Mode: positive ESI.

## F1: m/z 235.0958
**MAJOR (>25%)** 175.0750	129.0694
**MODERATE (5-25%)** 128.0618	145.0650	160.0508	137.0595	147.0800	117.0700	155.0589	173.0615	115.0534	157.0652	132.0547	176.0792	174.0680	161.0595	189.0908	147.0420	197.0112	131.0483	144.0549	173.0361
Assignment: Ion formula C13H15O4+; adduct and structure open. It comes off at 196 s.

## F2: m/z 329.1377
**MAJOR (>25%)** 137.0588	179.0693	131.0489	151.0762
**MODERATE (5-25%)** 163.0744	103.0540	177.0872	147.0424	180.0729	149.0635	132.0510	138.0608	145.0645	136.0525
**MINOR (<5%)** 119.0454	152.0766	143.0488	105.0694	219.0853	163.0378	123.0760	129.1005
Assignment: Assigned ions: 179.0693 C10H11O3+, 163.0744 C10H11O2+, 151.0762 C9H11O2+, 137.0588 C8H9O2+, 131.0489 C9H7O+, 103.0540 C8H7+. Ion formula C19H21O5+; adduct and structure open. It comes off at 196 s.

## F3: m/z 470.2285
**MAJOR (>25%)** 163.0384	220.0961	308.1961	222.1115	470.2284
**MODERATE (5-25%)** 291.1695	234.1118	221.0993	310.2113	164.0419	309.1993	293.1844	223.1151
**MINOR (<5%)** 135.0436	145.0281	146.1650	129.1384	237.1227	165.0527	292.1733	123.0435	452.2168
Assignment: Fragments: 308.1961 C16H26N3O3+, 291.1695 C16H23N2O3+, 220.0961 C12H14NO3+, 163.0384 C9H7O3+. C25H31N3O6, [M+H]+: Di-caffeoyl-spermidine or an isomer (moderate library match). O=C(C=Cc1ccc(O)c(O)c1)NCCCCNCCCNC(=O)C=Cc1ccc(O)c(O)c1. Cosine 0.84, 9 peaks. It comes off at 202 s.

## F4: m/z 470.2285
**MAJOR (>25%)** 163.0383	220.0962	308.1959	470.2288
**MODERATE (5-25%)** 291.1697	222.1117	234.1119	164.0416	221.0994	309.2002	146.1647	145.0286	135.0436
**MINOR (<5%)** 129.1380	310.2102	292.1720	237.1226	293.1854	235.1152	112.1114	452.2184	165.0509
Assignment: Peaks explained: 308.1959 C16H26N3O3+, 291.1697 C16H23N2O3+, 220.0962 C12H14NO3+, 163.0383 C9H7O3+. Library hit: Di-caffeoyl-spermidine; C25H31N3O6; [M+H]+; O=C(C=Cc1ccc(O)c(O)c1)NCCCCNCCCNC(=O)C=Cc1ccc(O)c(O)c1. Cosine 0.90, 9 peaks. It comes off at 204 s.

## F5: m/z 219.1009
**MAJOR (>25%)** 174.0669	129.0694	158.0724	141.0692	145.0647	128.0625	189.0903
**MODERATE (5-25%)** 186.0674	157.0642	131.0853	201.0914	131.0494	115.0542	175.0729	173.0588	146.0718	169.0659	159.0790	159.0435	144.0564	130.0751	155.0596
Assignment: Ion formula C13H15O3+; adduct and structure open. It comes off at 220 s.

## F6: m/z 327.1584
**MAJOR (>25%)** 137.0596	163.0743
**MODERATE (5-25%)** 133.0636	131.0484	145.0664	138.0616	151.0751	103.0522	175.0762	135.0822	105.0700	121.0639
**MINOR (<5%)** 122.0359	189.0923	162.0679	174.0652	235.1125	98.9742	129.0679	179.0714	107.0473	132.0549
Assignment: Assigned ions: 163.0743 C10H11O2+, 137.0596 C8H9O2+, 133.0636 C9H9O+. Ion formula C20H23O4+; adduct and structure open. It comes off at 220 s.
Possible structures (probability): Secoisolariciresinol, COc1cc(CC(CO)C(CO)Cc2ccc(O)c(OC)c2)ccc1O as [M+H-2H2O]+ (0.30); COc1ccc2c(c1)CC(C1COc3ccc(OC)cc3C1)CO2 as [M+H]+ (0.03); not listed (0.67)

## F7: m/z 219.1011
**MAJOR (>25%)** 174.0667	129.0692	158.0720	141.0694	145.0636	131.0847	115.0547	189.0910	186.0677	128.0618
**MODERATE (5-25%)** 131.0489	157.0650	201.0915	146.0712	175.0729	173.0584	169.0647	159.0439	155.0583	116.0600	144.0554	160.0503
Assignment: Fragment formulas: 141.0694 C11H9+, 129.0692 C10H9+. Ion formula C13H15O3+; adduct and structure open. It comes off at 228 s.

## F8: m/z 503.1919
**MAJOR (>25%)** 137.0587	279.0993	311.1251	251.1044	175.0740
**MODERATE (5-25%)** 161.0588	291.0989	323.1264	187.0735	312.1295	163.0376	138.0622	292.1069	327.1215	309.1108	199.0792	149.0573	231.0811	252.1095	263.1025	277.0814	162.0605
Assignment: Fragment formulas: 311.1251 C19H19O4+, 279.0993 C18H15O3+, 137.0587 C8H9O2+. Ion formula C26H31O10+; adduct and structure open. Likely class: 2-arylbenzofuran flavonoids. It comes off at 228 s.

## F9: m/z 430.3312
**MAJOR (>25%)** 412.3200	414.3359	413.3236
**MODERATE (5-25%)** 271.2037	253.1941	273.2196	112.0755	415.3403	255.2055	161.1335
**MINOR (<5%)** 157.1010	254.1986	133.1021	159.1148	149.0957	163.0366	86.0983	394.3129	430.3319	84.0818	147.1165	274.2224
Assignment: Main product ions: 412.3200 C27H42NO2+, 271.2037 C19H27O+. Ion formula C27H44NO3+; adduct and structure open. It comes off at 234 s.

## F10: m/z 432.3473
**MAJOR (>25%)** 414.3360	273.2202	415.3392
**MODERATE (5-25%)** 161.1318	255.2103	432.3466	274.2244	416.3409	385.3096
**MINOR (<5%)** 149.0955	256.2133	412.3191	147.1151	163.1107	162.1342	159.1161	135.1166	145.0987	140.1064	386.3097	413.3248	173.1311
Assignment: Assigned ions: 414.3360 C27H44NO2+, 273.2202 C19H29O+, 255.2103 C19H27+, 161.1318 C12H17+, 159.1161 C12H15+, 147.1151 C11H15+. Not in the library, but it fragments like 22,26-Imino-5alpha-cholestan-3beta,16beta-diol (CC1CCC(C(C)C2C(O)CC3C4CCC5CC(O)CCC5(C)C4CCC32C)NC1) offset by +13.9793 = +O -H2. Formula C27H45NO3, [M+H]+. Treat the relationship as a lead only. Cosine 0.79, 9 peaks. It comes off at 236 s.

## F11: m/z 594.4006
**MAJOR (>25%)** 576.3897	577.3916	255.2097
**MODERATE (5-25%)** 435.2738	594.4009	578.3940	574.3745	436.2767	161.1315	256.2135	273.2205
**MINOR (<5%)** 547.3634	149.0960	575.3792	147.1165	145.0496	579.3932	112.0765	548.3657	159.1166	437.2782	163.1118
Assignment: Fragments: 576.3897 C33H54NO7+, 435.2738 C25H39O6+, 255.2097 C19H27+. Likely formula C33H55NO8 ([M+H]+, ion C33H56NO8+). It comes off at 237 s.
Possible structures for C33H55NO8 [M+H]+ (probability): CC1CNC2(OC3CC4C5CCC6CC(OC7OC(CO)C(O)C(O)C7O)CCC6(C)C5CCC4(C)C3C2C)C(O)C1 (in silico) (0.18); not listed (0.82)

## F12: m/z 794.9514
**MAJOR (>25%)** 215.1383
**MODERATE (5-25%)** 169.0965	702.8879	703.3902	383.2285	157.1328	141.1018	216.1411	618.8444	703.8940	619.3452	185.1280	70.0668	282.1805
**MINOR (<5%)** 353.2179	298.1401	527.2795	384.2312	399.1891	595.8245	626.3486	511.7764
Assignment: Unknown. It comes off at 241 s.

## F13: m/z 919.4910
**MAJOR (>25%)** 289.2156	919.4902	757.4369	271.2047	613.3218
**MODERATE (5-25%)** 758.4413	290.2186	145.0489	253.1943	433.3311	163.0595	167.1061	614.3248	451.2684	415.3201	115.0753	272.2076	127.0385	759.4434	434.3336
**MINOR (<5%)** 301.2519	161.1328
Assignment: Main product ions: 757.4369 C39H65O14+, 613.3218 C31H49O12+, 289.2156 C19H29O2+, 271.2047 C19H27O+, 253.1943 C19H25+, 145.0489 C6H9O4+. Ion formula C45H75O19+; adduct and structure open. Likely class: Steroids and steroid derivatives. It comes off at 258 s.

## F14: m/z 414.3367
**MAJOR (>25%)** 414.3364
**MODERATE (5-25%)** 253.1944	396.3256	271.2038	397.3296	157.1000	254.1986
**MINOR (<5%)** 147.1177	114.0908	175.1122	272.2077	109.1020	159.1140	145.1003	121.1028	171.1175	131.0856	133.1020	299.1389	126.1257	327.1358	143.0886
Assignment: The precursor loses H2O (water) to 396.3256. Level 3: C27H43NO2 | [M+H]+ | Solasodine or isomer | CC1CCC2(NC1)OC1CC3C4CC=C5CC(O)CCC5(C)C4CCC3(C)C1C2C. It comes off at 270 s.

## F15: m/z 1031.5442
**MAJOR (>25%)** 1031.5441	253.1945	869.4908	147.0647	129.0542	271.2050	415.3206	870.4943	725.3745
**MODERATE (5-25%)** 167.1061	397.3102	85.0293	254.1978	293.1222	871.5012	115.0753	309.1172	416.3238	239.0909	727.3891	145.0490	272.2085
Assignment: Fragment formulas: 415.3206 C27H43O3+, 271.2050 C19H27O+, 253.1945 C19H25+, 167.1061 C10H15O2+, 147.0647 C6H11O4+, 129.0542 C6H9O3+. Ion formula C51H83O21+; adduct and structure open. It comes off at 279 s.

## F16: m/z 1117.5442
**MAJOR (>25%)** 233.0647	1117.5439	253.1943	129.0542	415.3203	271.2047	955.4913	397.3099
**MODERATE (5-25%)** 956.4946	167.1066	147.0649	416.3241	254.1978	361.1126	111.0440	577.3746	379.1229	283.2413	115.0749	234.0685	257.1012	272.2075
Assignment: Ion formula C52H86NaO24+; adduct and structure open. Another ion of the same compound would help confirm this. It comes off at 284 s.

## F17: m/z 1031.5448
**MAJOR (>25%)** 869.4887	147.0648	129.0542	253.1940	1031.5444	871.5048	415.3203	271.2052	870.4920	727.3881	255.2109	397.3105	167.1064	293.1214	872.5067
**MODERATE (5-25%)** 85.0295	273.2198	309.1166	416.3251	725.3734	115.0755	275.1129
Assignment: Peaks explained: 253.1940 C19H25+, 147.0648 C6H11O4+, 129.0542 C6H9O3+. Ion formula C51H83O21+; adduct and structure open. Likely class: Steroids and steroid derivatives. It comes off at 285 s.

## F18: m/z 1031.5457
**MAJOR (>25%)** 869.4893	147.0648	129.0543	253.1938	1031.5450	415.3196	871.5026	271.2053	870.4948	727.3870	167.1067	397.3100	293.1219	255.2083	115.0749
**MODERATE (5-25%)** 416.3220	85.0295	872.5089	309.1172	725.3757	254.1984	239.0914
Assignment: Fragment formulas: 415.3196 C27H43O3+, 253.1938 C19H25+, 147.0648 C6H11O4+, 129.0543 C6H9O3+. Ion formula C51H83O21+; adduct and structure open. It comes off at 289 s.

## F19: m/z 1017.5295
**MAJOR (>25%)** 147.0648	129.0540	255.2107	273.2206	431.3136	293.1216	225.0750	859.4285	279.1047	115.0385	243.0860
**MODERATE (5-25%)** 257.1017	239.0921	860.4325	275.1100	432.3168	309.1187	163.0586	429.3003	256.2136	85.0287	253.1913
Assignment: Fragment formulas: 273.2206 C19H29O+, 255.2107 C19H27+, 147.0648 C6H11O4+, 129.0540 C6H9O3+. Ion formula C50H81O21+; adduct and structure open. It comes off at 300 s.

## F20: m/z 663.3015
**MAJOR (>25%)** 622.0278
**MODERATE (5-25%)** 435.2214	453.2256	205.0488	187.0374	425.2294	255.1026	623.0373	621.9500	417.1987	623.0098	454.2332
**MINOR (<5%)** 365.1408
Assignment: No annotation. It comes off at 306 s.

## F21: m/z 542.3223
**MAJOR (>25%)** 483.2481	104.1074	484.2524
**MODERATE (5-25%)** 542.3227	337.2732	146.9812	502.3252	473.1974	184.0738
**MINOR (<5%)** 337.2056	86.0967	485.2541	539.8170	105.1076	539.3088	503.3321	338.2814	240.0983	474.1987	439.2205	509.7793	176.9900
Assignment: Fragments: 483.2481 C23H41NaO7P+, 104.1074 C5H14NO+. Likely formula C26H50NO7P ([M+Na]+, ion C26H50NNaO7P+). Likely class: Glycerophospholipids. It comes off at 410 s.

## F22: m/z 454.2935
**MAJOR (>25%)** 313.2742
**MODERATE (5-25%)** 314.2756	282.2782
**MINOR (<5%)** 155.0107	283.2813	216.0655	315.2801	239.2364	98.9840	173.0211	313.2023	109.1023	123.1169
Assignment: Peaks explained: 313.2742 C19H37O3+, 282.2782 C18H36NO+. lysophosphatidylethanolamine; LPE 16:0; C21H44NO7P; [M+H]+. It comes off at 418 s.

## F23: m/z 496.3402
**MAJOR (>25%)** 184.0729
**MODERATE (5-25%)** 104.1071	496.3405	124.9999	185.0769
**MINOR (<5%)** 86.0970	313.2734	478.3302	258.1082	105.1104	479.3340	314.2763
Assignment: Peaks explained: 184.0729 C5H15NO4P+, 104.1071 C5H14NO+. lysophosphatidylcholine; LPC 16:0; C24H50NO7P; [M+H]+. The spectrum gives chain length, not branching or attachment site. It comes off at 423 s.

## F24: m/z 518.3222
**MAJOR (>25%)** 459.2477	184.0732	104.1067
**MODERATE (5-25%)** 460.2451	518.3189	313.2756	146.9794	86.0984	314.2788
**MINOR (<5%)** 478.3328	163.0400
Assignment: Main product ions: 478.3328 C24H49NO6P+, 460.2451 C20H40NNaO7P+, 459.2477 C21H41NaO7P+, 163.0400 C9H7O3+, 104.1067 C5H14NO+. [M+Na]+ of LPC 16:0, C24H50NO7P. It comes off at 423 s.

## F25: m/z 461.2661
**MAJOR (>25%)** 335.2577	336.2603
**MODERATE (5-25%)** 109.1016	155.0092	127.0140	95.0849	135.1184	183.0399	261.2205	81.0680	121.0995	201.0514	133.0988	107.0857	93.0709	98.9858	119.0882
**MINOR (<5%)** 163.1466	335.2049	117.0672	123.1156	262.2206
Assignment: Fragments: 335.2577 C21H35O3+, 155.0092 C3H8O5P+, 127.0140 C2H8O4P+, 109.1016 C8H13+. Likely formula C23H41O7P ([M+H]+, ion C23H42O7P+). Likely class: Glycerophospholipids. It comes off at 427 s.
Possible structures for C23H41O7P [M+H]+ (probability): CCC=CCC=CCC=CCCCCCCCC(=O)OCC(O)COP(=O)(O)OCC (0.44); CCC=CCC=CCC=CCCCCCCCC(=O)OC(CO)COP(=O)(O)OCC (in silico) (0.04); not listed (0.52)

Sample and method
Source given for the study: food metagenome
Mass spectrometer: maXis
Study design: Untargeted LC-MS/MS foodomics survey of many different foods (plants, meats, fish, teas, nuts) extracted with ethanol. Each sample is a different food item, so the design is a catalogue of food types rather than an intervention.
Method: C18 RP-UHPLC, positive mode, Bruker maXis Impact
Extract: ethanol
Material: eggplant
Setting: food
Food type: Eggplant_raw
Study: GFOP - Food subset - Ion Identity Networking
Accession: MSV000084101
